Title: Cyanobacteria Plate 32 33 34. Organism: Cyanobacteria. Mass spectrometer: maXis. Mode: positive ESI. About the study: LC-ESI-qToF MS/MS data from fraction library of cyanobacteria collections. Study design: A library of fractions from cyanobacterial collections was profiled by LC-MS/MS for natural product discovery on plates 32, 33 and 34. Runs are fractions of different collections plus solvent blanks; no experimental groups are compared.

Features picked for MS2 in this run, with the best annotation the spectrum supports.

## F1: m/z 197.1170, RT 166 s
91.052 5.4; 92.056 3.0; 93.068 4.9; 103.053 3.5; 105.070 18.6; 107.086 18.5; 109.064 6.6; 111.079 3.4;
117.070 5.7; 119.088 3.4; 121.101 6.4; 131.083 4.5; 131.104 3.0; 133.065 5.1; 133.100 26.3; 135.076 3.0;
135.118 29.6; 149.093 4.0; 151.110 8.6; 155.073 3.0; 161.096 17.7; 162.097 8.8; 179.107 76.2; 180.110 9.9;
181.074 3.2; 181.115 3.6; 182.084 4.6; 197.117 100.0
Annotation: Ion formula C11H17O3+; adduct and structure open. Class: Benzofurans. Confidence 1.00.
Peaks: 197.117 = C11H17O3+ (precursor); 179.107 = C11H15O2+ (H2O lost); 161.096 = C11H13O+ (2 H2O lost); 135.118 = C10H15+ (CH2O3 lost); 133.100 = C10H13+ (CH2O2 + H2O lost); 133.065 = C9H9O+ (C2H8O2 lost); 121.101 = C9H13+ (C2H4O3 lost); 117.070 = C9H9+ (C2H8O3 lost); 109.064 = C7H9O+ (C4H8O2 lost); 107.086 = C8H11+ (C3H6O3 lost); 105.070 = C8H9+ (C3H8O3 lost)

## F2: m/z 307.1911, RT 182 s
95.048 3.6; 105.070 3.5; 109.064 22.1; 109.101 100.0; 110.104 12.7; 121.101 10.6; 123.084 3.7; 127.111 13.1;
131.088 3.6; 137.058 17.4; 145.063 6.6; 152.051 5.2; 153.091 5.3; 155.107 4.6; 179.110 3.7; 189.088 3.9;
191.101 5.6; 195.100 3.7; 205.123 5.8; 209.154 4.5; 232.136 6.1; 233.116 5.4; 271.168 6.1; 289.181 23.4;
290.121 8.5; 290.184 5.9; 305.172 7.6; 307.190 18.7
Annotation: Ion formula C18H27O4+; adduct and structure open. Confidence 0.96.
Peaks: 307.190 = C18H27O4+ (precursor); 289.181 = C18H25O3+ (H2O lost); 271.168 = C18H23O2+ (2 H2O lost); 233.116 = C14H17O3+ (C4H10O lost); 209.154 = C13H21O2+ (C5H6O2 lost); 205.123 = C13H17O2+; 155.107 = C9H15O2+; 153.091 = C9H13O2+; 127.111 = C8H15O+; 121.101 = C9H13+; 109.101 = C8H13+; 109.064 = C7H9O+

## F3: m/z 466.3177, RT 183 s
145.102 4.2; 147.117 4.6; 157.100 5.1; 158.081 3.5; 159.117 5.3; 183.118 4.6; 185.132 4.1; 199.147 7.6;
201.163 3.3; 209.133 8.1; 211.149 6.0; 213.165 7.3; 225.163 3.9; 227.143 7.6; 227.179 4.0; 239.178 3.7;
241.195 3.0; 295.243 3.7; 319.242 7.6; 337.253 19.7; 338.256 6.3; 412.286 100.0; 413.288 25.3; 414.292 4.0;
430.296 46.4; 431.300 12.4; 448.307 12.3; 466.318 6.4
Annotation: Putatively glycocholic acid (C26H43NO6, [M+H]+): C12C(O)CC3CC(O)CCC3(C)C1CC(O)C1(C)C(C(C)CCC(O)=NCC(=O)O)CCC21 No standard was run, so an isomer is possible.
Peaks: 466.318 = C26H44NO6+ (precursor); 448.307 = C26H42NO5+ (H2O lost); 430.296 = C26H40NO4+ (2 H2O lost); 412.286 = C26H38NO3+ (3 H2O lost); 337.253 = C24H33O+; 319.242 = C24H31+; 241.195 = C18H25+; 239.178 = C18H23+; 227.179 = C17H23+; 227.143 = C16H19O+; 225.163 = C17H21+; 213.165 = C16H21+; 211.149 = C16H19+; 209.133 = C16H17+; 201.163 = C15H21+; 199.147 = C15H19+; 185.132 = C14H17+; 183.118 = C14H15+; 159.117 = C12H15+; 158.081 = C7H12NO3+ (piece *C(C)CCC(O)=NCC(=O)O); 157.100 = C12H13+

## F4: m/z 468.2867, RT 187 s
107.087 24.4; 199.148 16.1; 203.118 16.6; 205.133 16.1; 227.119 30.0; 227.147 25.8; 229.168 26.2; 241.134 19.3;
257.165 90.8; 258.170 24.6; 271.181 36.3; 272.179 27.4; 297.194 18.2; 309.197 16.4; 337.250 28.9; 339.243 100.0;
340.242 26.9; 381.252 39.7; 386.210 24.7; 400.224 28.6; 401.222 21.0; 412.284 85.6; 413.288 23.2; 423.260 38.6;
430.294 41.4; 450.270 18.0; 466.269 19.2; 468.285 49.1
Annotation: Ion formula C27H38N3O4+; adduct and structure open. Another ion of the same compound would help confirm this. Confidence 0.92.
Peaks: 468.285 = C27H38N3O4+ (precursor); 412.284 = C26H38NO3+ (CN2O lost); 401.222 = C26H29N2O2+ (CH9NO2 lost); 400.224 = C22H30N3O4+ (C5H8 lost); 381.252 = C24H33N2O2+ (C3H5NO2 lost); 340.242 = C23H32O2+•; 339.243 = C22H31N2O+; 337.250 = C19H33N2O3+; 309.197 = C20H25N2O+; 297.194 = C19H25N2O+; 271.181 = C17H23N2O+; 257.165 = C16H21N2O+; 241.134 = C15H17N2O+; 227.119 = C14H15N2O+; 205.133 = C12H17N2O+; 203.118 = C12H15N2O+; 199.148 = C15H19+

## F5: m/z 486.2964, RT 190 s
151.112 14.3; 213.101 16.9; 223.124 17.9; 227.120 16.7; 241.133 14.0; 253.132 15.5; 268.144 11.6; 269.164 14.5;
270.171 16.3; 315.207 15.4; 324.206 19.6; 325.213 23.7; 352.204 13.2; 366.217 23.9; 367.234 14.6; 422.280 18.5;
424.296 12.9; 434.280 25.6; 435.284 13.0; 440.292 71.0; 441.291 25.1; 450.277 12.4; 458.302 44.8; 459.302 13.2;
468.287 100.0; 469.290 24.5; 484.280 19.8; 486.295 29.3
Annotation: Ion C27H40N3O5+, likely [M+H]+ of C27H39N3O5; structure open. Confidence 0.92.
Peaks: 486.295 = C27H40N3O5+ (precursor); 468.287 = C27H38N3O4+ (H2O lost); 458.302 = C26H40N3O4+ (CO lost); 450.277 = C27H36N3O3+ (2 H2O lost); 440.292 = C26H38N3O3+ (CH2O2 lost); 424.296 = C26H38N3O2+ (CH2O3 lost); 422.280 = C26H36N3O2+ (CH2O2 + H2O lost); 367.234 = C20H33NO5+•; 366.217 = C22H28N3O2+; 352.204 = C26H26N+; 325.213 = C17H29N2O4+; 324.206 = C20H26N3O+; 315.207 = C19H27N2O2+; 270.171 = C14H24NO4+; 269.164 = C17H21N2O+; 268.144 = C16H18N3O+; 253.132 = C16H17N2O+; 241.133 = C15H17N2O+; 223.124 = C15H15N2+; 213.101 = C13H13N2O+; 151.112 = C10H15O+

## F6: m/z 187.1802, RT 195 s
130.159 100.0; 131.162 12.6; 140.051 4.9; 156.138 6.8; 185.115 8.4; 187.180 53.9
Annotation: Ion C10H23N2O+, likely [M+H]+ of C10H22N2O; structure open. Confidence 0.97.
Peaks: 187.180 = C10H23N2O+ (precursor); 156.138 = C9H18NO+ (CH5N lost); 130.159 = C8H20N+ (C2H3NO lost)
Possible structures for C10H22N2O [M+H]+ (probability): 1,1-dibutyl-3-methylurea, CCCCN(CCCC)C(=O)NC: 14%; none of these: 86%

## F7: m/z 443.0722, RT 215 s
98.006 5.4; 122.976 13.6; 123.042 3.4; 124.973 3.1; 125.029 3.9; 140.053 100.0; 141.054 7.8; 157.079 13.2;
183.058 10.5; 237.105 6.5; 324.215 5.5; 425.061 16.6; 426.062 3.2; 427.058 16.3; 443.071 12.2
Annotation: Ion C17H26Cl3N2O3S+, likely [M+H]+ of C17H25Cl3N2O3S; structure open. Confidence 0.96.
Peaks: 443.071 = C17H26Cl3N2O3S+ (precursor); 425.061 = C17H24Cl3N2O2S+ (H2O lost); 157.079 = C7H13N2S+; 140.053 = C7H10NS+; 122.976 = C4H5Cl2+; 98.006 = C4H4NS+

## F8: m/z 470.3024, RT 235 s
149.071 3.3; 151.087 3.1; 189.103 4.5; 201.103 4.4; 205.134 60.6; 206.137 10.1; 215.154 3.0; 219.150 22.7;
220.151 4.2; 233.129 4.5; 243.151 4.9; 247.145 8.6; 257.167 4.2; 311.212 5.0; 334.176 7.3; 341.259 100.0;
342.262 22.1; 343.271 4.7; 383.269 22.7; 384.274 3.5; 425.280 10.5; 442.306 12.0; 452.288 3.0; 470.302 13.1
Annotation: Ion C27H40N3O4+, likely [M+H]+ of C27H39N3O4; structure open. Confidence 0.94.
Peaks: 470.302 = C27H40N3O4+ (precursor); 442.306 = C26H40N3O3+ (CO lost); 425.280 = C26H37N2O3+ (CH3NO lost); 383.269 = C24H35N2O2+ (C3H5NO2 lost); 341.259 = C22H33N2O+; 334.176 = C17H24N3O4+; 311.212 = C20H27N2O+; 247.145 = C14H19N2O2+; 243.151 = C15H19N2O+; 233.129 = C13H17N2O2+; 219.150 = C13H19N2O+; 205.134 = C12H17N2O+; 201.103 = C12H13N2O+; 189.103 = C11H13N2O+
Possible structures for C27H39N3O4 [M+H]+ (probability): 2,3-seco-2,3-dioxo-lyngbyatoxin A, C=CC(C)(CCC=C(C)C)c1ccc2c(c1NC=O)C(=O)CC(CO)NC(=O)C(C(C)C)N2C: 31%; none of these: 69%

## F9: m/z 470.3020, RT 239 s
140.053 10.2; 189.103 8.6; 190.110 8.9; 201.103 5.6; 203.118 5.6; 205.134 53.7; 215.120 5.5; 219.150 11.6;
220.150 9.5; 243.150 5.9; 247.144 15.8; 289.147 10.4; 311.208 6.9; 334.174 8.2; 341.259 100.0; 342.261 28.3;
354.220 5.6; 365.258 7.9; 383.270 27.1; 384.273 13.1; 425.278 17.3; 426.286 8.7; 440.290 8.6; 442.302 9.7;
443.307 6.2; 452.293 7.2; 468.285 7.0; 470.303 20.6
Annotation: Ion C27H40N3O4+, likely [M+H]+ of C27H39N3O4; structure open. Confidence 0.92.
Peaks: 470.303 = C27H40N3O4+ (precursor); 452.293 = C27H38N3O3+ (H2O lost); 440.290 = C26H38N3O3+ (CH2O lost); 425.278 = C26H37N2O3+ (CH3NO lost); 383.270 = C24H35N2O2+ (C3H5NO2 lost); 365.258 = C24H33N2O+; 354.220 = C26H28N+; 341.259 = C22H33N2O+; 334.174 = C17H24N3O4+; 247.144 = C14H19N2O2+; 243.150 = C15H19N2O+; 219.150 = C13H19N2O+; 205.134 = C12H17N2O+; 203.118 = C12H15N2O+; 201.103 = C12H13N2O+; 189.103 = C11H13N2O+
Possible structures for C27H39N3O4 [M+H]+ (probability): 2,3-seco-2,3-dioxo-lyngbyatoxin A, C=CC(C)(CCC=C(C)C)c1ccc2c(c1NC=O)C(=O)CC(CO)NC(=O)C(C(C)C)N2C: 31%; none of these: 69%

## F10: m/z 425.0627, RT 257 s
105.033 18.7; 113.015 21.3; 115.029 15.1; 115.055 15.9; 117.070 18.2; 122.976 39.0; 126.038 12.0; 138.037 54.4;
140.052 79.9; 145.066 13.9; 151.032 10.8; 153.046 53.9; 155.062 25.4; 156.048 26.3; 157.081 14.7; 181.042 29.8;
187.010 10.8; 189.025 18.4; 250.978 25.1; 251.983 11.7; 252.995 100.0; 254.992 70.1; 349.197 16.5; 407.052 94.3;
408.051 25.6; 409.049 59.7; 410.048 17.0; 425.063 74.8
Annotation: Ion C17H24Cl3N2O2S+, likely [M+H]+ of C17H23Cl3N2O2S; structure open. Confidence 0.94.
Peaks: 425.063 = C17H24Cl3N2O2S+ (precursor); 407.052 = C17H22Cl3N2OS+ (H2O lost); 250.978 = C10H10Cl3O+; 189.025 = C7H10ClN2S+; 156.048 = C7H10NOS+; 155.062 = C9H12Cl+; 153.046 = C9H10Cl+; 151.032 = C7H7N2S+; 140.052 = C7H10NS+; 138.037 = C7H8NS+; 126.038 = C6H8NS+; 122.976 = C4H5Cl2+; 117.070 = C9H9+; 115.055 = C9H7+; 113.015 = C6H6Cl+; 105.033 = C7H5O+

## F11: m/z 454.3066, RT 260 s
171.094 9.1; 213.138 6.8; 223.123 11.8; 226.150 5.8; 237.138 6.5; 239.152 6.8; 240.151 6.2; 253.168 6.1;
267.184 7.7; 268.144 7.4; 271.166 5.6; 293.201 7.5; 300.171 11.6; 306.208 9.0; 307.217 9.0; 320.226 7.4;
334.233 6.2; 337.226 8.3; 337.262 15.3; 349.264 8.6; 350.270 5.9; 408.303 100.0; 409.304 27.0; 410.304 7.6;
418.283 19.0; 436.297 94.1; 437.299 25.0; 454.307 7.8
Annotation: Ion C27H40N3O3+, likely [M+H]+ of C27H39N3O3; structure open. Confidence 0.91.
Peaks: 454.307 = C27H40N3O3+ (precursor); 436.297 = C27H38N3O2+ (H2O lost); 418.283 = C27H36N3O+ (2 H2O lost); 408.303 = C26H38N3O+ (CH2O2 lost); 350.270 = C21H36NO3+; 349.264 = C24H33N2+; 337.262 = C23H33N2+; 337.226 = C22H29N2O+; 307.217 = C21H27N2+; 300.171 = C17H22N3O2+; 293.201 = C20H25N2+; 268.144 = C16H18N3O+; 267.184 = C18H23N2+; 253.168 = C17H21N2+; 237.138 = C16H17N2+; 223.123 = C15H15N2+; 213.138 = C14H17N2+

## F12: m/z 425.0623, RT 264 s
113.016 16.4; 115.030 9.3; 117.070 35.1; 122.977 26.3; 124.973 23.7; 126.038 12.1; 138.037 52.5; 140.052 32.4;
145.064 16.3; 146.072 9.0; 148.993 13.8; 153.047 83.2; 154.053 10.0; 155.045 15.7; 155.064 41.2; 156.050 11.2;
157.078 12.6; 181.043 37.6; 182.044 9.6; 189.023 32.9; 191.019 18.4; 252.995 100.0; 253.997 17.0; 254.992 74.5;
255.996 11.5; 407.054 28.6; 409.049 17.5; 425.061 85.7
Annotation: Ion C17H24Cl3N2O2S+, likely [M+H]+ of C17H23Cl3N2O2S; structure open. Confidence 0.96.
Peaks: 425.061 = C17H24Cl3N2O2S+ (precursor); 407.054 = C17H22Cl3N2OS+ (H2O lost); 189.023 = C9H11Cl2+; 157.078 = C9H14Cl+; 155.064 = C7H11N2S+; 145.064 = C10H9O+; 140.052 = C7H10NS+; 138.037 = C7H8NS+; 126.038 = C6H8NS+; 117.070 = C9H9+; 115.030 = C6H8Cl+

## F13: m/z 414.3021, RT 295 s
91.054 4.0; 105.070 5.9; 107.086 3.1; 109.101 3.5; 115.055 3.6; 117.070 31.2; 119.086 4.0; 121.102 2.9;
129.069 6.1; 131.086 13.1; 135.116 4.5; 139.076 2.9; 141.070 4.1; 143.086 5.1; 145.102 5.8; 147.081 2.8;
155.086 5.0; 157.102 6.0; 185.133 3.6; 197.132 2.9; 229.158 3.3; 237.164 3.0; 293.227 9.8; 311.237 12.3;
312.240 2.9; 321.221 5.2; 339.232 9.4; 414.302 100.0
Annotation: Ion formula C26H40NO3+; adduct and structure open. Confidence 0.97.
Peaks: 414.302 = C26H40NO3+ (precursor); 339.232 = C23H31O2+ (C3H9NO lost); 321.221 = C23H29O+ (C3H11NO2 lost); 311.237 = C22H31O+; 293.227 = C22H29+; 237.164 = C18H21+; 229.158 = C16H21O+; 197.132 = C15H17+; 185.133 = C14H17+; 157.102 = C12H13+; 155.086 = C12H11+; 147.081 = C10H11O+; 145.102 = C11H13+; 143.086 = C11H11+; 141.070 = C11H9+; 139.076 = C8H11O2+; 135.116 = C10H15+; 131.086 = C10H11+; 129.069 = C10H9+; 121.102 = C9H13+; 119.086 = C9H11+; 117.070 = C9H9+; 115.055 = C9H7+; 109.101 = C8H13+; 107.086 = C8H11+; 105.070 = C8H9+; 91.054 = C7H7+

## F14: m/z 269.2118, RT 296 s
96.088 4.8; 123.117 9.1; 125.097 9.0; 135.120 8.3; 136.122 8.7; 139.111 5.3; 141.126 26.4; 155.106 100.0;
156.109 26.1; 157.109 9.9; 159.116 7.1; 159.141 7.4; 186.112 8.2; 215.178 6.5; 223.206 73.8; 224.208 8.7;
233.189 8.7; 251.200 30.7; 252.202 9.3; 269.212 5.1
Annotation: Ion formula C16H29O3+; adduct and structure open. Confidence 0.95.
Peaks: 269.212 = C16H29O3+ (precursor); 251.200 = C16H27O2+ (H2O lost); 233.189 = C16H25O+ (2 H2O lost); 223.206 = C15H27O+ (CH2O2 lost); 215.178 = C16H23+ (3 H2O lost); 155.106 = C9H15O2+; 141.126 = C9H17O+; 139.111 = C9H15O+; 123.117 = C9H15+

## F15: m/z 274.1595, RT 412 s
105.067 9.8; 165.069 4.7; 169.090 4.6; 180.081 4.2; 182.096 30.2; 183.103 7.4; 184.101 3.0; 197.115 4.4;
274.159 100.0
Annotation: Ion C20H20N+, likely [M+H]+ of C20H19N; structure open. Class: Benzene and substituted derivatives. Confidence 0.98.
Peaks: 274.159 = C20H20N+ (precursor); 183.103 = C13H13N+•; 182.096 = C13H12N+ (C7H8 lost); 180.081 = C13H10N+ (C7H10 lost); 165.069 = C13H9+

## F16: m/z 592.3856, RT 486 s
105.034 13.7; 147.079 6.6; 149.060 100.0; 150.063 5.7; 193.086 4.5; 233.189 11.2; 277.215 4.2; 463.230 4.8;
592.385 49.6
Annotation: Ion C33H54NO8+, likely [M+NH4]+ of C33H50O8; structure open. Class: Benzene and substituted derivatives. Confidence 0.98.
Peaks: 592.385 = C33H54NO8+ (precursor); 463.230 = C25H35O8+; 277.215 = C18H29O2+; 233.189 = C16H25O+; 193.086 = C11H13O3+; 149.060 = C9H9O2+; 105.034 = C7H5O+
Possible structures for C33H50O8 [M+NH4]+ (probability): CCCCCCCCc1ccc(OCCOCCOCCOCCOCCOCCOC(=O)c2ccccc2)cc1: 16%; CC(C)(C)CC(C)(C)c1ccc(OCCOCCOCCOCCOCCOCCOC(=O)c2ccccc2)cc1 (in silico): 15%; none of these: 69%

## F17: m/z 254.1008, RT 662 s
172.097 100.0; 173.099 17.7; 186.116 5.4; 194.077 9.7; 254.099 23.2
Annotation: Ion C10H17NNaO5+, likely [M+Na]+ of C10H17NO5; structure open. Confidence 0.91.
Peaks: 254.099 = C10H17NNaO5+ (precursor); 172.097 = C8H14NO3+ (C2H3NaO2 lost)
Possible structures for C10H17NO5 [M+Na]+ (probability): 2-[acetyl(2-acetyloxyethyl)amino]ethyl acetate, CC(=O)OCCN(CCOC(C)=O)C(C)=O: 42%; (2-acetamido-3-acetyloxybutyl) acetate, CC(=O)NC(COC(C)=O)C(C)OC(C)=O: 4%; CC(=O)OCC(COC(C)=O)N(C)C(C)=O (in silico): 3%; none of these: 51%

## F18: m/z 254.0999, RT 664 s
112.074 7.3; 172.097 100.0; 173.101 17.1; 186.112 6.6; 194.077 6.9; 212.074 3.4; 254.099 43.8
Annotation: Ion C10H17NNaO5+, likely [M+Na]+ of C10H17NO5; structure open. Class: Carboxylic acids and derivatives. Confidence 0.91.
Peaks: 254.099 = C10H17NNaO5+ (precursor); 186.112 = C9H16NO3+ (CHNaO2 lost); 172.097 = C8H14NO3+ (C2H3NaO2 lost); 112.074 = C4H11NNaO+
Possible structures for C10H17NO5 [M+Na]+ (probability): 2-[acetyl(2-acetyloxyethyl)amino]ethyl acetate, CC(=O)OCCN(CCOC(C)=O)C(C)=O: 42%; (2-acetamido-3-acetyloxybutyl) acetate, CC(=O)NC(COC(C)=O)C(C)OC(C)=O: 4%; CC(=O)OCC(COC(C)=O)N(C)C(C)=O (in silico): 3%; none of these: 51%

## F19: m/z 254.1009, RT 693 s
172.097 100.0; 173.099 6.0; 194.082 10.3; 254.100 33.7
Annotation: Ion C10H17NNaO5+, likely [M+Na]+ of C10H17NO5; structure open. Confidence 0.91.
Peaks: 254.100 = C10H17NNaO5+ (precursor); 194.082 = C10H12NO3+ (H5NaO2 lost); 172.097 = C8H14NO3+ (C2H3NaO2 lost)
Possible structures for C10H17NO5 [M+Na]+ (probability): 2-[acetyl(2-acetyloxyethyl)amino]ethyl acetate, CC(=O)OCCN(CCOC(C)=O)C(C)=O: 42%; (2-acetamido-3-acetyloxybutyl) acetate, CC(=O)NC(COC(C)=O)C(C)OC(C)=O: 4%; CC(=O)OCC(COC(C)=O)N(C)C(C)=O (in silico): 3%; none of these: 51%

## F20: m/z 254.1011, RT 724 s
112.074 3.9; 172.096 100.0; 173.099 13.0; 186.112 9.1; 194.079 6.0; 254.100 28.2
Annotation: Ion C10H17NNaO5+, likely [M+Na]+ of C10H17NO5; structure open. Class: Carboxylic acids and derivatives. Confidence 0.91.
Peaks: 254.100 = C10H17NNaO5+ (precursor); 194.079 = C8H13NNaO3+ (C2H4O2 lost); 186.112 = C9H16NO3+ (CHNaO2 lost); 172.096 = C8H14NO3+ (C2H3NaO2 lost)
Possible structures for C10H17NO5 [M+Na]+ (probability): 2-[acetyl(2-acetyloxyethyl)amino]ethyl acetate, CC(=O)OCCN(CCOC(C)=O)C(C)=O: 42%; (2-acetamido-3-acetyloxybutyl) acetate, CC(=O)NC(COC(C)=O)C(C)OC(C)=O: 4%; CC(=O)OCC(COC(C)=O)N(C)C(C)=O (in silico): 3%; none of these: 51%
